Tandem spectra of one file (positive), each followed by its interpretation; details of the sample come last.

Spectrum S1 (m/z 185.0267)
(83.0497 m/z, 6) <C5H7O+>; (86.0969 m/z, 7); (95.0496 m/z, 11) <C6H7O+>; (97.0111 m/z, 5) <C5H5S+>; (98.9903 m/z, 4) <C4H3OS+>; (107.0494 m/z, 4) <C7H7O+>; (109.0287 m/z, 9) <C6H5O2+>; (111.0266 m/z, 52) <C6H7S+>; (113.0058 m/z, 30) <C5H5OS+>; (121.0286 m/z, 4) <C7H5O2+>; (122.0365 m/z, 4); (139.0213 m/z, 19) <C7H7OS+>; (139.0385 m/z, 8) <C7H7O3+>; (153.0005 m/z, 4) <C7H5O2S+>; (167.0161 m/z, 53) <C8H7O2S+>; (168.0239 m/z, 24) <C8H8O2S+•>; (170.0031 m/z, 61) <C7H6O3S+•>; (185.0269 m/z, 100) <precursor>
-> Level 4: C8H9O3S+. Observed at 436 s.

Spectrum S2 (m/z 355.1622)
(70.0658 m/z, 34) <C4H8N+>; (84.0450 m/z, 43) <C4H6NO+>; (116.0709 m/z, 100) <C5H10NO2+>; (127.0392 m/z, 6) <C6H7O3+>; (129.0660 m/z, 26) <C5H9N2O2+>; (195.0766 m/z, 4); (212.1030 m/z, 5) <C9H14N3O3+>; (227.1024 m/z, 3); (240.0978 m/z, 10) <C10H14N3O4+>
-> C15H23N4O6+; most likely C15H22N4O6 as [M+H]+. No structure assigned. Class: Polypeptides. Observed at 448 s.
Possible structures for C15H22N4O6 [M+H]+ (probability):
  NC(=O)CCC(NC(=O)C1CCC(=O)N1)C(=O)N1CCCC1C(=O)O (in silico), p=0.22
  other, p=0.78

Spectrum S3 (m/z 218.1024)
(70.0658 m/z, 10); (96.0812 m/z, 29) <C6H10N+>; (98.0241 m/z, 6); (110.0240 m/z, 4); (114.0916 m/z, 62) <C6H12NO+>; (126.0915 m/z, 20) <C7H12NO+>; (128.0708 m/z, 4) <C6H10NO2+>; (142.0863 m/z, 3) <C7H12NO2+>; (154.0862 m/z, 21) <C8H12NO2+>; (172.0968 m/z, 100) <C8H14NO3+>; (200.0915 m/z, 6) <C9H14NO4+>; (218.1018 m/z, 15) <precursor>
-> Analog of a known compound (CCC(NC(C(=O)O)C(C)O)C(=O)O); mass difference +12.0000, +C. Likely C9H15NO5, observed as [M+H]+. The formula is firmer than the structure. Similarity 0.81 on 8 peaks. Observed at 415 s.

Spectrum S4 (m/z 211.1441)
(70.0658 m/z, 51) <C4H8N+>; (84.0813 m/z, 3) <C5H10N+>; (85.0402 m/z, 20) <C3H5N2O+>; (86.0970 m/z, 59) <C5H12N+>; (98.0605 m/z, 22) <C5H8NO+>; (103.0394 m/z, 5); (113.0349 m/z, 16) <C4H5N2O2+>; (113.1076 m/z, 22) <C6H13N2+>; (114.0916 m/z, 8) <C6H12NO+>; (125.0236 m/z, 3); (138.1278 m/z, 16) <C9H16N+>; (141.1022 m/z, 24) <C7H13N2O+>; (154.0736 m/z, 3); (155.1542 m/z, 6) <C9H19N2+>; (169.0971 m/z, 20) <C8H13N2O2+>; (183.1492 m/z, 17) <C10H19N2O+>; (194.1177 m/z, 2) <C11H16NO2+>; (211.1441 m/z, 100) <precursor>
-> C11H19N2O2+; most likely C11H18N2O2 as [M+H]+. No structure assigned. Class: Carboxylic acids and derivatives. Observed at 416 s.
Possible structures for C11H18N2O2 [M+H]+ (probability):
  Cyclo(proline-leucine), CC(C)CC1NC(=O)C2CCCN2C1=O, p=0.22
  other, p=0.78

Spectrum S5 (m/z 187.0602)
(70.0658 m/z, 17); (71.0499 m/z, 28) <C4H7O+>; (72.0814 m/z, 15); (81.0341 m/z, 18) <C5H5O+>; (83.0134 m/z, 69) <C4H3O2+>; (84.9748 m/z, 15); (85.0290 m/z, 29) <C4H5O2+>; (95.0496 m/z, 13) <C6H7O+>; (97.0288 m/z, 18) <C5H5O2+>; (99.0445 m/z, 21) <C5H7O2+>; (109.0289 m/z, 22) <C6H5O2+>; (113.0237 m/z, 19) <C5H5O3+>; (113.0600 m/z, 11) <C6H9O2+>; (123.0443 m/z, 12) <C7H7O2+>; (127.0392 m/z, 46) <C6H7O3+>; (141.0183 m/z, 64) <C6H5O4+>; (141.0547 m/z, 100) <C7H9O3+>; (169.0495 m/z, 22) <C8H9O4+>
-> Level 4: C8H10O5 | [M+H]+. Observed at 402 s.

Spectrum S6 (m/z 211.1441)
(70.0658 m/z, 51) <C4H8N+>; (72.0814 m/z, 12) <C4H10N+>; (73.0403 m/z, 6) <C2H5N2O+>; (84.0449 m/z, 8) <C4H6NO+>; (85.0402 m/z, 42) <C3H5N2O+>; (86.0969 m/z, 67) <C5H12N+>; (96.0812 m/z, 19) <C6H10N+>; (98.0605 m/z, 25) <C5H8NO+>; (113.0348 m/z, 9) <C4H5N2O2+>; (113.1076 m/z, 47) <C6H13N2+>; (114.0916 m/z, 7) <C6H12NO+>; (138.1277 m/z, 14) <C9H16N+>; (141.1022 m/z, 100) <C7H13N2O+>; (155.1542 m/z, 6) <C9H19N2+>; (169.0970 m/z, 16) <C8H13N2O2+>; (183.1130 m/z, 7) <C9H15N2O2+>; (183.1491 m/z, 17) <C10H19N2O+>; (211.1440 m/z, 90) <precursor>
-> C11H19N2O2+; most likely C11H18N2O2 as [M+H]+. No structure assigned. Class: Carboxylic acids and derivatives. Observed at 441 s.
Possible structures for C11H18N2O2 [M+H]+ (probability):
  Cyclo(proline-leucine), CC(C)CC1NC(=O)C2CCCN2C1=O, p=0.22
  other, p=0.78

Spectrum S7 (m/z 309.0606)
(83.0498 m/z, 29) <C5H7O+>; (99.0446 m/z, 20) <C5H7O2+>; (101.0237 m/z, 18) <C4H5O3+>; (111.0444 m/z, 26) <C6H7O2+>; (131.0494 m/z, 29) <C9H7O+>; (135.0442 m/z, 25) <C8H7O2+>; (155.0338 m/z, 24) <C7H7O4+>; (159.0442 m/z, 37) <C10H7O2+>; (173.0233 m/z, 19); (187.0391 m/z, 92) <C11H7O3+>; (191.0344 m/z, 18) <C10H7O4+>; (205.0494 m/z, 20) <C11H9O4+>; (215.0341 m/z, 100) <C12H7O4+>; (217.0491 m/z, 19) <C12H9O4+>; (233.0448 m/z, 44) <C12H9O5+>; (243.0288 m/z, 51) <C13H7O5+>; (261.0398 m/z, 19) <C13H9O6+>; (309.0580 m/z, 23) <precursor>
-> Best ion formula, uncertain: C14H13O8+. Observed at 417 s.

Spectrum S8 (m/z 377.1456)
(175.0867 m/z, 10) <C10H11N2O+>; (183.0918 m/z, 6) <C12H11N2+>; (228.0897 m/z, 9); (229.0972 m/z, 34) <C13H13N2O2+>; (239.0814 m/z, 5) <C14H11N2O2+>; (257.0921 m/z, 4); (260.0792 m/z, 9); (274.1187 m/z, 4); (282.0872 m/z, 8) <C15H12N3O3+>; (299.0895 m/z, 4); (300.0978 m/z, 11) <C15H14N3O4+>; (334.1397 m/z, 6) <C16H20N3O5+>; (360.1190 m/z, 100) <C17H18N3O6+>
-> Composition C17H21N4O6+; not identified further. Class: Indoles and derivatives. Observed at 438 s.

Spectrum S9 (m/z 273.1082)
(84.0450 m/z, 100) <C4H6NO+>; (102.0554 m/z, 5) <C4H8NO2+>; (116.0709 m/z, 6) <C5H10NO2+>; (144.0656 m/z, 76) <C6H10NO3+>; (162.0761 m/z, 7) <C6H12NO4+>; (195.0767 m/z, 4) <C9H11N2O3+>; (255.0976 m/z, 14) <C11H15N2O5+>
-> Composition C11H17N2O6+; not identified further. Class: Carboxylic acids and derivatives. Observed at 401 s.

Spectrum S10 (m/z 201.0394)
(71.0498 m/z, 5) <C4H7O+>; (85.0290 m/z, 16) <C4H5O2+>; (95.0133 m/z, 3); (97.0289 m/z, 31) <C5H5O2+>; (111.0080 m/z, 3); (113.0237 m/z, 21) <C5H5O3+>; (127.0392 m/z, 4); (141.0183 m/z, 46) <C6H5O4+>; (155.0339 m/z, 100) <C7H7O4+>; (169.0132 m/z, 8) <C7H5O5+>; (187.0237 m/z, 15) <C7H7O6+>
-> Composition C8H9O6+; not identified further. Observed at 410 s.
Possible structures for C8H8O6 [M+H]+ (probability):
  2-(3-methoxycarbonyl-5-oxo-2H-furan-2-yl)acetic acid, COC(=O)C1=CC(=O)OC1CC(=O)O, p=0.26
  2-hydroxy-2-(5-methoxycarbonylfuran-2-yl)acetic acid, COC(=O)c1ccc(C(O)C(=O)O)o1, p=0.11
  other, p=0.63

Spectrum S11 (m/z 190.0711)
(70.0658 m/z, 9) <C4H8N+>; (76.0400 m/z, 10) <C2H6NO2+>; (83.0134 m/z, 10) <C4H3O2+>; (98.0969 m/z, 14); (100.0398 m/z, 14) <C4H6NO2+>; (102.0554 m/z, 25) <C4H8NO2+>; (104.0710 m/z, 65) <C4H10NO2+>; (112.0760 m/z, 54) <C6H10NO+>; (116.0345 m/z, 100) <C4H6NO3+>; (125.0235 m/z, 45) <C6H5O3+>; (126.0187 m/z, 13) <C5H4NO3+>; (139.0067 m/z, 12); (144.0292 m/z, 21) <C5H6NO4+>; (144.0656 m/z, 8) <C6H10NO3+>; (144.1019 m/z, 44); (153.0183 m/z, 15); (157.0172 m/z, 14); (172.0967 m/z, 11)
-> C7H12NO5+; most likely C7H11NO5 as [M+H]+. No structure assigned. Observed at 414 s.

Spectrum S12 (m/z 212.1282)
(95.0496 m/z, 6) <C6H7O+>; (101.0601 m/z, 100) <C5H9O2+>; (112.0760 m/z, 22) <C6H10NO+>; (180.1019 m/z, 23) <C10H14NO2+>; (212.1281 m/z, 92) <precursor>
-> Composition C11H18NO3+; not identified further. Observed at 440 s.

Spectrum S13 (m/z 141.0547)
(71.0134 m/z, 3) <C3H3O2+>; (71.0498 m/z, 38) <C4H7O+>; (79.0548 m/z, 6) <C6H7+>; (81.0340 m/z, 11) <C5H5O+>; (83.0497 m/z, 4) <C5H7O+>; (85.0289 m/z, 16) <C4H5O2+>; (95.0496 m/z, 100) <C6H7O+>; (97.0288 m/z, 3) <C5H5O2+>; (99.0444 m/z, 75) <C5H7O2+>; (113.0236 m/z, 5); (113.0599 m/z, 68) <C6H9O2+>; (123.0442 m/z, 28) <C7H7O2+>; (141.0546 m/z, 49) <precursor>
-> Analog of patulin (O=C1C=C2C(=CCOC2O)O1); mass difference -13.9793, +H2 -O. Likely C7H8O3, observed as [M+H]+. The scaffold is a hypothesis. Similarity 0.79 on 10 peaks. Observed at 425 s.

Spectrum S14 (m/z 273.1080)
(84.0450 m/z, 100) <C4H6NO+>; (102.0553 m/z, 6) <C4H8NO2+>; (116.0709 m/z, 6) <C5H10NO2+>; (123.0443 m/z, 3); (125.0235 m/z, 6) <C6H5O3+>; (144.0656 m/z, 70) <C6H10NO3+>; (151.0212 m/z, 4); (162.0762 m/z, 6) <C6H12NO4+>; (167.0815 m/z, 4) <C8H11N2O2+>; (169.0318 m/z, 19); (195.0765 m/z, 7) <C9H11N2O3+>; (197.0266 m/z, 8); (198.0957 m/z, 3); (255.0977 m/z, 12) <C11H15N2O5+>
-> Composition C11H17N2O6+; not identified further. Class: Carboxylic acids and derivatives. Observed at 426 s.

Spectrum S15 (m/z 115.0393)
(72.0815 m/z, 20); (73.0655 m/z, 16); (79.0549 m/z, 4); (83.0134 m/z, 3); (87.0082 m/z, 4); (87.0446 m/z, 100) <C4H7O2+>; (97.0289 m/z, 3); (97.0653 m/z, 6); (115.0393 m/z, 40) <precursor>
-> Composition C5H7O3+; not identified further. Observed at 417 s.

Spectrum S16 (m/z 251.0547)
(97.0288 m/z, 5) <C5H5O2+>; (126.0313 m/z, 8); (127.0391 m/z, 100) <C6H7O3+>; (153.0546 m/z, 49) <C8H9O3+>; (181.0495 m/z, 7) <C9H9O4+>; (205.0494 m/z, 4); (209.0443 m/z, 7) <C10H9O5+>; (233.0446 m/z, 5) <C12H9O5+>; (251.0549 m/z, 40) <precursor>
-> Composition C12H11O6+; not identified further. Observed at 436 s.

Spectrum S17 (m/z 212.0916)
(70.0658 m/z, 5) <C4H8N+>; (86.0970 m/z, 4); (98.0605 m/z, 4) <C5H8NO+>; (110.0967 m/z, 64) <C7H12N+>; (120.0809 m/z, 3); (124.0758 m/z, 4); (138.0913 m/z, 100) <C8H12NO+>; (148.0756 m/z, 3); (152.0706 m/z, 6) <C8H10NO2+>; (166.0863 m/z, 19) <C9H12NO2+>; (170.1903 m/z, 4); (184.0967 m/z, 3); (194.0811 m/z, 74) <C10H12NO3+>; (212.0914 m/z, 88) <precursor>
-> C10H14NO4+; most likely C10H13NO4 as [M+H]+. No structure assigned. Observed at 405 s.

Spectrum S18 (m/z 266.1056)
(85.0290 m/z, 6) <C4H5O2+>; (86.0606 m/z, 47) <C4H8NO+>; (100.0761 m/z, 15) <C5H10NO+>; (108.0483 m/z, 25) <C3H10NOS+>; (109.0288 m/z, 50) <C6H5O2+>; (113.0600 m/z, 9) <C6H9O2+>; (117.0549 m/z, 29) <C5H9O3+>; (126.0552 m/z, 5) <C6H8NO2+>; (126.0916 m/z, 5) <C7H12NO+>; (141.0546 m/z, 20) <C7H9O3+>; (150.0551 m/z, 5) <C8H8NO2+>; (152.0706 m/z, 100) <C8H10NO2+>; (184.0969 m/z, 36) <C9H14NO3+>; (198.0585 m/z, 11) <C9H12NO2S+>; (202.1073 m/z, 22) <C9H16NO4+>; (216.0690 m/z, 11) <C9H14NO3S+>; (248.0941 m/z, 8); (266.1049 m/z, 8) <precursor>
-> Formula C10H19NO5S ([M+H]+), rings plus double bonds: 2. No structure assigned. Observed at 433 s.

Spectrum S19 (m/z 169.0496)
(70.0658 m/z, 25); (79.0548 m/z, 8) <C6H7+>; (81.0341 m/z, 18) <C5H5O+>; (83.0133 m/z, 18) <C4H3O2+>; (85.0290 m/z, 100) <C4H5O2+>; (95.0496 m/z, 21) <C6H7O+>; (97.0288 m/z, 17) <C5H5O2+>; (97.0652 m/z, 9) <C6H9O+>; (109.0287 m/z, 22) <C6H5O2+>; (111.0443 m/z, 10) <C6H7O2+>; (113.0236 m/z, 26) <C5H5O3+>; (123.0443 m/z, 22) <C7H7O2+>; (127.0391 m/z, 8) <C6H7O3+>; (141.0182 m/z, 16) <C6H5O4+>; (141.0546 m/z, 9) <C7H9O3+>; (151.0390 m/z, 10) <C8H7O3+>; (151.0865 m/z, 9); (169.0493 m/z, 10) <precursor>
-> Level 4: C8H9O4+. Observed at 421 s.

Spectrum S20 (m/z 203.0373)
(86.0970 m/z, 5); (95.0496 m/z, 5) <C6H7O+>; (105.0339 m/z, 5) <C7H5O+>; (111.0266 m/z, 41) <C6H7S+>; (123.0442 m/z, 9) <C7H7O2+>; (132.1020 m/z, 4); (138.0312 m/z, 8); (139.0212 m/z, 36) <C7H7OS+>; (143.0338 m/z, 3); (153.0004 m/z, 3); (155.0161 m/z, 17) <C7H7O2S+>; (160.0755 m/z, 3); (167.0161 m/z, 92) <C8H7O2S+>; (168.0239 m/z, 5); (170.0031 m/z, 4); (185.0267 m/z, 100) <C8H9O3S+>; (203.0372 m/z, 42) <precursor>
-> C8H11O4S+; most likely C8H10O4S as [M+H]+. No structure assigned. Observed at 434 s.
Possible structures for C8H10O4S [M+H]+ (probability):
  2,5-dihydroxy-3-methanesulfinylbenzyl alcohol, C[S+]([O-])c1cc(O)cc(CO)c1O, p=0.42
  other, p=0.58

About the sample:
Organism listed for the study: Streptomyces
Acquired on: Q Exactive
Study design: Streptomyces species, including clavulanic acid producers, were grown on solid media and extracted with methanol (M) or PBS. Extracts were compared by untargeted LC-MS/MS to link metabolites to biosynthetic gene clusters. Runs include overexpression and knockout strains versus wild type, several media, environmental samples, media controls and blanks.
This injection: genotype: wild type; extract: methanol
Data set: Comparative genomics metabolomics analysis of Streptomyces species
